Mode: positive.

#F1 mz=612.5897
95.0848 : 3.1, 97.1007 : 1.6, 109.1007 : 2.3, 123.1164 : 1.2, 252.2676 : 1.4, 264.2677 : 13.4 [C18H34N+], 265.2517 : 5.5 [C18H33O+], 266.2833 : 3.9, 282.2783 : 22.4 [C18H36NO+], 282.3151 : 1.3, 283.2620 : 1.5, 284.2939 : 6.7 [C18H38NO+], 294.3143 : 16.1 [C20H40N+], 300.2886 : 26.3 [C18H38NO2+], 310.3087 : 1.3, 311.2937 : 2.4, 312.3250 : 28.2 [C20H42NO+], 318.2982 : 9.1 [C18H40NO3+], 328.3200 : 3.4, 330.3354 : 4.1 [C20H44NO2+], 340.3556 : 1.2, 354.3716 : 1.3, 367.3556 : 7.8 [C24H47O2+], 558.5594 : 1.0, 576.5693 : 17.2 [C38H74NO2+], 594.5797 : 100.0 [C38H76NO3+]
-> Likely formula C38H77NO4 ([M+H]+, ion C38H78NO4+). Likely class: Sphingolipids. Estimated probability 0.99. Retention 23.3 min.

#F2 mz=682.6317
95.0850 : 4.7 [C7H11+], 97.1008 : 3.7, 107.0853 : 2.6, 109.1009 : 4.4 [C8H13+], 119.0852 : 5.1 [C9H11+], 121.1009 : 3.9, 123.1165 : 2.9, 133.1009 : 5.0 [C10H13+], 135.1167 : 3.1, 147.1165 : 2.5, 233.2257 : 2.4, 245.2261 : 11.6 [C18H29+], 250.2530 : 5.5 [C17H32N+], 262.2525 : 59.0 [C18H32N+], 263.2368 : 15.9 [C18H31O+], 268.2632 : 2.9, 280.2629 : 65.6 [C18H34NO+], 281.2657 : 3.0, 298.2736 : 37.5 [C18H36NO2+], 316.2842 : 6.5 [C18H38NO3+], 366.3726 : 3.3, 384.3831 : 10.9 [C24H50NO2+], 426.3934 : 2.4, 628.6006 : 5.9 [C42H78NO2+], 646.6124 : 33.2 [C42H80NO3+], 663.6094 : 5.7, 664.6222 : 100.0 [C42H82NO4+], 682.6271 : 21.5 [precursor]
-> Likely formula C42H83NO5 ([M+H]+, ion C42H84NO5+). Likely class: Sphingolipids. Estimated probability 0.99. Retention 23.5 min.

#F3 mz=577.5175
93.0694 : 2.8 [C7H9+], 95.0850 : 36.4 [C7H11+], 97.1007 : 17.8 [C7H13+], 99.0801 : 1.5 [C6H11O+], 107.0851 : 3.5 [C8H11+], 109.1008 : 26.3 [C8H13+], 111.0802 : 1.4, 111.1165 : 8.7 [C8H15+], 121.1009 : 14.6 [C9H13+], 123.1165 : 15.1 [C9H15+], 125.1322 : 2.2 [C9H17+], 135.1165 : 15.8 [C10H15+], 137.1322 : 6.3 [C10H17+], 139.1121 : 1.4, 149.1321 : 8.6 [C11H17+], 151.1479 : 4.2 [C11H19+], 153.1269 : 1.6 [C10H17O+], 163.1480 : 3.5 [C12H19+], 165.1635 : 4.4 [C12H21+], 221.2260 : 1.8 [C16H29+], 236.2357 : 1.4, 239.2366 : 9.9 [C16H31O+], 247.2416 : 7.3 [C18H31+], 265.2520 : 13.9 [C18H33O+], 278.2841 : 3.8, 306.3142 : 1.5, 313.2728 : 1.4, 577.5175 : 100.0 [precursor]
-> Composition C37H69O4+; not identified further. Likely class: Glycerolipids. Estimated probability 1.00. Retention 23.6 min.

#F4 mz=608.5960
95.0850 : 1.9, 97.1006 : 1.1, 109.1008 : 1.6, 256.2630 : 13.2 [C16H34NO+], 264.2679 : 3.4, 265.2518 : 1.8, 270.2789 : 2.2, 282.2785 : 3.7, 300.2890 : 5.7 [C18H38NO2+], 320.3307 : 2.4, 326.3410 : 1.9, 334.3460 : 14.4 [C23H44N+], 338.3411 : 4.8 [C22H44NO+], 352.3566 : 29.8 [C23H46NO+], 356.3508 : 1.0, 370.3671 : 5.7 [C23H48NO2+], 572.5755 : 6.7 [C39H74NO+], 590.5857 : 100.0 [C39H76NO2+], 608.5948 : 18.4 [precursor]
-> Composition C39H78NO3+; not identified further. Likely class: Sphingolipids. Estimated probability 1.00. Retention 23.7 min.

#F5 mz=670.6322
90.0545 : 1.8, 95.0852 : 2.3, 97.1008 : 2.2, 109.1009 : 1.8, 121.1010 : 2.5, 135.1167 : 2.4, 247.2415 : 1.6, 252.2684 : 12.1 [C17H34N+], 253.2717 : 2.8, 264.2682 : 46.2 [C18H34N+], 265.2538 : 19.8, 266.2558 : 5.0, 268.2634 : 1.6, 270.2789 : 4.2 [C17H36NO+], 282.2787 : 100.0 [C18H36NO+], 283.2820 : 25.2, 296.2942 : 3.4, 300.2893 : 48.4 [C18H38NO2+], 301.2928 : 11.6, 318.2997 : 5.6 [C18H40NO3+], 370.3676 : 6.8 [C23H48NO2+], 371.3708 : 2.3, 616.6018 : 3.3, 617.6053 : 2.7, 634.6129 : 22.1 [C41H80NO3+], 635.6160 : 19.3, 652.6235 : 41.4 [C41H82NO4+], 653.6270 : 33.9
-> Likely formula C41H83NO5 ([M+H]+, ion C41H84NO5+). Estimated probability 0.96. Retention 24.3 min.

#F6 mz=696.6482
95.0850 : 4.0, 97.1007 : 2.4, 109.1008 : 3.5, 111.1165 : 1.8, 121.1010 : 2.2, 123.1166 : 2.2, 135.1164 : 2.1, 252.2683 : 10.0 [C17H34N+], 262.2526 : 2.1, 264.2680 : 40.8 [C18H34N+], 265.2520 : 17.8 [C18H33O+], 268.2624 : 1.8, 270.2783 : 3.3, 278.2841 : 1.9, 280.2635 : 1.8, 282.2786 : 100.0 [C18H36NO+], 296.2943 : 3.8, 300.2891 : 45.5 [C18H38NO2+], 314.3052 : 1.7, 318.2996 : 5.9 [C18H40NO3+], 392.3885 : 2.3, 396.3835 : 1.8, 420.3824 : 2.5, 438.3931 : 6.5 [C27H52NO3+], 630.6175 : 1.9, 642.6178 : 6.9 [C43H80NO2+], 660.6282 : 36.2 [C43H82NO3+], 678.6383 : 86.5 [C43H84NO4+]
-> Likely formula C43H85NO5 ([M+H]+, ion C43H86NO5+). Estimated probability 0.99. Retention 24.3 min.

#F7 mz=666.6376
95.0849 : 2.7 [C7H11+], 97.1007 : 1.7 [C7H13+], 109.1007 : 2.2 [C8H13+], 121.1009 : 1.9 [C9H13+], 135.1166 : 1.7 [C10H15+], 245.2265 : 2.4, 246.2291 : 3.1, 252.2684 : 2.0 [C17H34N+], 262.2524 : 10.2, 263.2549 : 12.0, 264.2428 : 4.7, 264.2689 : 11.9 [C18H34N+], 265.2533 : 5.7 [C18H33O+], 280.2629 : 12.1, 281.2664 : 13.5, 282.2791 : 19.2 [C18H36NO+], 298.2736 : 10.1, 299.2767 : 12.2, 300.2895 : 21.0 [C18H38NO2+], 318.2997 : 5.6 [C18H40NO3+], 349.3445 : 1.6 [C24H45O+], 366.3720 : 2.2 [C24H48NO+], 384.3817 : 1.7, 385.3865 : 3.1, 630.6165 : 8.6 [C42H80NO2+], 647.6149 : 5.4, 648.6249 : 45.9 [C42H82NO3+], 666.6298 : 100.0
-> Tentative: Cer 42:1;O3 (C42H83NO4, [M+H]+). Retention 24.3 min.

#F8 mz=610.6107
95.0851 : 2.1, 97.1005 : 1.4, 109.1007 : 1.7, 254.2838 : 7.0 [C17H36N+], 256.2629 : 2.4, 266.2840 : 1.4, 270.2787 : 3.5, 280.2992 : 6.9 [C19H38N+], 282.3148 : 4.4 [C19H40N+], 284.2941 : 6.6 [C18H38NO+], 294.3152 : 2.7, 298.3098 : 13.9 [C19H40NO+], 312.3253 : 6.9 [C20H42NO+], 316.3203 : 2.7, 322.3463 : 1.8, 326.3410 : 9.0 [C21H44NO+], 336.3618 : 2.6, 340.3565 : 5.3 [C22H46NO+], 354.3727 : 5.4 [C23H48NO+], 534.2557 : 2.9, 537.2446 : 5.3, 551.2591 : 13.2, 560.5763 : 2.8, 566.2833 : 2.3, 574.5907 : 11.8 [C39H76NO+], 578.5858 : 12.0 [C38H76NO2+], 592.2637 : 3.1, 592.6018 : 100.0 [C39H78NO2+]
-> Likely formula C39H79NO3 ([M+H]+, ion C39H80NO3+). Likely class: Sphingolipids. Estimated probability 1.00. Retention 24.5 min.

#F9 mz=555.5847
93.0694 : 4.2 [C7H9+], 95.0850 : 27.7 [C7H11+], 97.1007 : 17.9 [C7H13+], 107.0851 : 9.8 [C8H11+], 109.1008 : 26.9 [C8H13+], 111.1164 : 13.9 [C8H15+], 121.1008 : 12.2 [C9H13+], 123.1165 : 18.6 [C9H15+], 125.1320 : 5.2 [C9H17+], 135.1165 : 26.1 [C10H15+], 137.1322 : 10.6 [C10H17+], 149.1321 : 28.3 [C11H17+], 151.1477 : 6.2 [C11H19+], 163.1478 : 17.3 [C12H19+], 165.1634 : 3.7 [C12H21+], 177.1635 : 7.4 [C13H21+], 179.1786 : 2.4 [C13H23+], 275.2726 : 2.6 [C20H35+], 289.2885 : 6.6 [C21H37+], 303.3040 : 7.8 [C22H39+], 317.3192 : 4.5 [C23H41+], 331.3352 : 14.5 [C24H43+], 333.3506 : 3.1 [C24H45+], 345.3510 : 5.6 [C25H45+], 359.3666 : 20.0 [C26H47+], 373.3818 : 10.3 [C27H49+], 387.3974 : 3.1 [C28H51+], 555.5851 : 100.0 [precursor]
-> Composition C40H75+; not identified further. Estimated probability 0.93. Retention 24.6 min.

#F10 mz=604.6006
236.2368 : 1.9, 250.2526 : 4.7 [C17H32N+], 252.2682 : 12.8 [C17H34N+], 264.2678 : 100.0 [C18H34N+], 282.2785 : 19.8 [C18H36NO+], 292.2995 : 2.2, 340.3567 : 2.6, 586.5916 : 1.5
-> Lipid: Cer 18:1;O2/22:0 (C40H79NO3, [M+H-H2O]+). Retention 24.8 min.

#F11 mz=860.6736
91.0536 : 36.8 [C7H7+], 93.0694 : 67.5 [C7H9+], 95.0850 : 52.2 [C7H11+], 105.0694 : 31.5 [C8H9+], 107.0851 : 47.0 [C8H11+], 109.1008 : 34.9 [C8H13+], 117.0695 : 17.9 [C9H9+], 119.0852 : 43.4 [C9H11+], 121.1008 : 100.0 [C9H13+], 131.0852 : 34.4 [C10H11+], 133.1008 : 49.9 [C10H13+], 135.1166 : 44.1 [C10H15+], 145.1012 : 24.2 [C11H13+], 147.1165 : 45.2 [C11H15+], 149.1321 : 27.1 [C11H17+], 159.1164 : 28.5 [C12H15+], 161.1320 : 27.1 [C12H17+], 163.1475 : 20.4 [C12H19+], 171.1164 : 17.1 [C13H15+], 173.1320 : 19.4 [C13H17+], 184.0730 : 51.1, 213.1633 : 28.5 [C16H21+], 231.1735 : 22.5 [C16H23O+], 261.2207 : 30.8 [C18H29O+], 335.2577 : 29.8 [C21H35O3+], 565.4244 : 97.2 [C37H57O4+], 595.4708 : 87.7 [C39H63O4+], 716.6738 : 26.3
-> [M+NH4]+ of TG 52:10, C55H86O6 (rule-based lipid annotation). Sum composition; the individual chains are not resolved. Retention 24.9 min.

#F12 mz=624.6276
95.0851 : 2.9, 97.1007 : 2.0, 109.1009 : 2.2, 256.2629 : 1.5, 266.2839 : 1.8, 267.2676 : 1.6, 268.2708 : 1.7, 270.2782 : 3.2, 280.2992 : 7.0 [C19H38N+], 284.2945 : 10.0 [C18H38NO+], 296.3301 : 2.1, 298.3100 : 13.0 [C19H40NO+], 300.3254 : 3.1, 312.3250 : 3.9, 316.3205 : 1.9, 322.3461 : 7.7 [C22H44N+], 323.3319 : 1.3, 324.3355 : 2.1, 326.3410 : 6.7 [C21H44NO+], 336.3618 : 3.1, 340.3565 : 16.3 [C22H46NO+], 354.3724 : 6.9 [C23H48NO+], 356.3879 : 2.5, 358.3672 : 2.2, 368.3877 : 3.2, 382.4035 : 1.7, 588.6064 : 7.7 [C40H78NO+], 606.6167 : 100.0 [C40H80NO2+]
-> Likely formula C40H81NO3 ([M+H]+, ion C40H82NO3+). Likely class: Sphingolipids. Estimated probability 1.00. Retention 25.0 min.

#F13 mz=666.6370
95.0851 : 2.3 [C7H11+], 97.1008 : 1.9 [C7H13+], 109.1009 : 1.7 [C8H13+], 121.1010 : 2.2 [C9H13+], 135.1166 : 2.1 [C10H15+], 252.2684 : 11.9 [C17H34N+], 253.2714 : 2.0, 262.2527 : 1.7 [C18H32N+], 264.2682 : 45.5 [C18H34N+], 265.2531 : 22.2 [C18H33O+], 266.2558 : 4.1, 270.2786 : 2.9 [C17H36NO+], 280.2634 : 2.8 [C18H34NO+], 282.2787 : 77.5 [C18H36NO+], 283.2821 : 14.0, 298.2741 : 2.1 [C18H36NO2+], 300.2892 : 52.1 [C18H38NO2+], 301.2926 : 9.2, 311.2944 : 3.2, 366.3730 : 2.2 [C24H48NO+], 384.3833 : 7.1 [C24H50NO2+], 385.3863 : 1.7, 426.3935 : 2.1 [C26H52NO3+], 630.6182 : 5.5 [C42H80NO2+], 631.6223 : 3.2, 648.6282 : 29.5 [C42H82NO3+], 649.6326 : 17.5, 666.6378 : 100.0 [precursor]
-> Lipid Cer 42:1;O3 (C42H83NO4, [M+H]+), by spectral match. Sum composition; the individual chains are not resolved. Compound class: ceramide. Retention 25.0 min.

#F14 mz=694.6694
95.0850 : 1.5, 97.1008 : 1.4, 109.1008 : 1.5, 111.1164 : 1.1, 123.1167 : 1.0, 252.2683 : 2.2, 264.2681 : 18.9 [C18H34N+], 265.2522 : 7.0 [C18H33O+], 278.2471 : 1.5, 282.2787 : 30.5 [C18H36NO+], 296.2574 : 1.3, 300.2893 : 32.9 [C18H38NO2+], 310.3093 : 1.1, 318.2997 : 15.0 [C18H40NO3+], 323.3302 : 1.1, 328.3203 : 1.2, 359.3672 : 1.1, 377.3772 : 4.2 [C26H49O+], 392.3878 : 1.3, 394.4048 : 1.7, 410.3987 : 1.7, 436.4144 : 2.3, 640.6439 : 1.0, 658.6498 : 15.0 [C44H84NO2+], 676.6596 : 100.0 [C44H86NO3+], 694.6725 : 7.2 [precursor]
-> Likely formula C44H87NO4 ([M+H]+, ion C44H88NO4+). Estimated probability 0.99. Retention 25.1 min.

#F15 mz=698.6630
97.1007 : 1.8, 121.1007 : 2.1, 135.1167 : 1.4, 247.2416 : 1.3, 252.2680 : 11.9 [C17H34N+], 264.2678 : 44.2 [C18H34N+], 265.2521 : 18.4 [C18H33O+], 266.2852 : 1.9, 270.2775 : 2.5, 278.2837 : 7.1 [C19H36N+], 279.2675 : 2.6, 282.2784 : 100.0 [C18H36NO+], 296.2940 : 18.9 [C19H38NO+], 300.2890 : 45.8 [C18H38NO2+], 310.3086 : 3.9, 314.3046 : 8.2 [C19H40NO2+], 318.2990 : 5.9 [C18H40NO3+], 328.3162 : 1.6, 380.3869 : 2.2, 384.3834 : 1.4, 398.3987 : 7.4 [C25H52NO2+], 440.4093 : 2.4, 465.5194 : 1.7, 510.5175 : 1.5, 511.5276 : 4.1, 644.6343 : 6.8 [C43H82NO2+], 662.6435 : 40.0 [C43H84NO3+], 680.6542 : 98.8 [C43H86NO4+]
-> Likely formula C43H87NO5 ([M+H]+, ion C43H88NO5+). Estimated probability 0.99. Retention 25.1 min.

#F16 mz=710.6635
95.0850 : 4.8 [C7H11+], 97.1007 : 2.4, 105.0695 : 2.0, 107.0851 : 2.6, 109.1008 : 3.3, 119.0851 : 4.5 [C9H11+], 121.1008 : 4.2 [C9H13+], 123.1166 : 2.6, 133.1008 : 4.8 [C10H13+], 135.1165 : 2.8, 147.1166 : 2.7, 161.1322 : 2.2, 219.2107 : 1.9, 233.2258 : 2.3, 245.2258 : 12.8 [C18H29+], 250.2524 : 5.7 [C17H32N+], 262.2523 : 70.5 [C18H32N+], 263.2363 : 15.9 [C18H31O+], 268.2630 : 3.4, 280.2627 : 74.5 [C18H34NO+], 298.2733 : 45.5 [C18H36NO2+], 316.2837 : 8.3 [C18H38NO3+], 394.4037 : 3.4, 412.4141 : 10.4 [C26H54NO2+], 454.4251 : 2.1, 656.6325 : 6.8 [C44H82NO2+], 674.6427 : 42.1 [C44H84NO3+], 692.6537 : 100.0 [C44H86NO4+]
-> Likely formula C44H87NO5 ([M+H]+, ion C44H88NO5+). Estimated probability 0.98. Retention 25.2 min.

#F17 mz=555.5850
95.0850 : 26.0 [C7H11+], 97.1007 : 16.0 [C7H13+], 107.0851 : 9.8 [C8H11+], 109.1008 : 24.1 [C8H13+], 111.1164 : 12.5 [C8H15+], 121.1008 : 10.5 [C9H13+], 123.1165 : 17.8 [C9H15+], 125.1321 : 5.0 [C9H17+], 135.1165 : 17.7 [C10H15+], 137.1322 : 10.1 [C10H17+], 149.1322 : 24.7 [C11H17+], 151.1478 : 4.8 [C11H19+], 163.1478 : 21.5 [C12H19+], 165.1635 : 3.7 [C12H21+], 177.1634 : 10.0 [C13H21+], 275.2727 : 4.3 [C20H35+], 289.2882 : 12.6 [C21H37+], 303.3039 : 23.0 [C22H39+], 317.3195 : 4.6 [C23H41+], 331.3352 : 7.7 [C24H43+], 333.3505 : 3.6 [C24H45+], 345.3509 : 7.7 [C25H45+], 359.3664 : 20.7 [C26H47+], 373.3822 : 10.6 [C27H49+], 401.4135 : 4.9 [C29H53+], 429.4435 : 3.7 [C31H57+], 499.5225 : 3.3 [C36H67+], 555.5849 : 100.0 [precursor]
-> Composition C40H75+; not identified further. Estimated probability 0.93. Retention 25.2 min.

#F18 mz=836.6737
91.0536 : 15.0 [C7H7+], 93.0693 : 35.3 [C7H9+], 95.0849 : 33.7 [C7H11+], 105.0694 : 14.9 [C8H9+], 107.0851 : 21.0 [C8H11+], 109.1006 : 22.6 [C8H13+], 119.0852 : 18.2 [C9H11+], 121.1008 : 72.4 [C9H13+], 123.1165 : 17.0 [C9H15+], 131.0852 : 14.2 [C10H11+], 133.1008 : 22.9 [C10H13+], 135.1165 : 33.1 [C10H15+], 145.1008 : 10.5 [C11H13+], 147.1165 : 25.5 [C11H15+], 149.1320 : 16.5 [C11H17+], 159.1165 : 10.8 [C12H15+], 161.1323 : 12.0 [C12H17+], 171.1162 : 9.9 [C13H15+], 213.1631 : 15.9 [C16H21+], 231.1744 : 12.7 [C16H23O+], 339.2899 : 9.4 [C21H39O3+], 537.3923 : 21.4 [C35H53O4+], 541.4230 : 14.1 [C35H57O4+], 565.4241 : 12.3 [C37H57O4+], 569.4542 : 25.5 [C37H61O4+], 571.4706 : 100.0 [C37H63O4+], 818.6415 : 18.5 [C53H86O6+•], 818.8078 : 9.8
-> triacylglycerol; TG 50:8; C53H86O6; [M+NH4]+. Retention 25.4 min.

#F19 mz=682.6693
95.0850 : 3.4, 97.1007 : 2.4, 109.1008 : 3.0, 123.1166 : 1.7, 252.2682 : 5.0 [C17H34N+], 262.2525 : 3.9, 264.2680 : 38.4 [C18H34N+], 265.2523 : 14.5 [C18H33O+], 270.2782 : 2.1, 278.2839 : 2.6, 280.2629 : 5.0 [C18H34NO+], 282.2786 : 59.9 [C18H36NO+], 283.2819 : 3.8, 296.2944 : 5.1 [C19H38NO+], 298.2737 : 3.1, 300.2891 : 61.6 [C18H38NO2+], 301.2925 : 3.6, 314.3047 : 4.8 [C19H40NO2+], 318.2995 : 23.4 [C18H40NO3+], 332.3148 : 2.1, 382.4041 : 16.8 [C25H52NO+], 552.6080 : 1.8, 628.6456 : 1.6, 646.6501 : 20.6 [C43H84NO2+], 647.6543 : 2.8, 663.7114 : 1.7, 664.6603 : 100.0 [C43H86NO3+], 665.6650 : 14.0
-> Likely formula C43H87NO4 ([M+H]+, ion C43H88NO4+). Estimated probability 0.99. Retention 25.5 min.

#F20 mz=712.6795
95.0850 : 1.7, 97.1005 : 1.6, 121.1009 : 2.1, 135.1166 : 1.7, 252.2682 : 9.0 [C17H34N+], 264.2679 : 37.2 [C18H34N+], 265.2520 : 16.0 [C18H33O+], 270.2788 : 2.7, 278.2834 : 2.0, 280.2988 : 3.1, 282.2785 : 88.1 [C18H36NO+], 292.2993 : 13.5 [C20H38N+], 293.2834 : 6.3 [C20H37O+], 296.2939 : 3.9, 300.2890 : 39.9 [C18H38NO2+], 310.3098 : 32.3 [C20H40NO+], 314.3049 : 2.1, 318.2997 : 5.2 [C18H40NO3+], 328.3202 : 15.0 [C20H42NO2+], 346.3315 : 1.5, 384.3823 : 2.6, 394.4040 : 2.0, 412.4142 : 5.8 [C26H54NO2+], 454.4255 : 1.8, 646.6486 : 1.6, 658.6481 : 7.3 [C44H84NO2+], 676.6586 : 42.7 [C44H86NO3+], 694.6696 : 100.0 [C44H88NO4+]
-> Likely formula C44H89NO5 ([M+H]+, ion C44H90NO5+). Likely class: Sphingolipids. Estimated probability 0.99. Retention 25.5 min.

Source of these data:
Source given for the study: soil microbial community
Acquired on: LTQ Orbitrap Velos Pro
Method: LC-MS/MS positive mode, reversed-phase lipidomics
Time: 180 min after wet-up
Material: arid grassland soil
Treatment: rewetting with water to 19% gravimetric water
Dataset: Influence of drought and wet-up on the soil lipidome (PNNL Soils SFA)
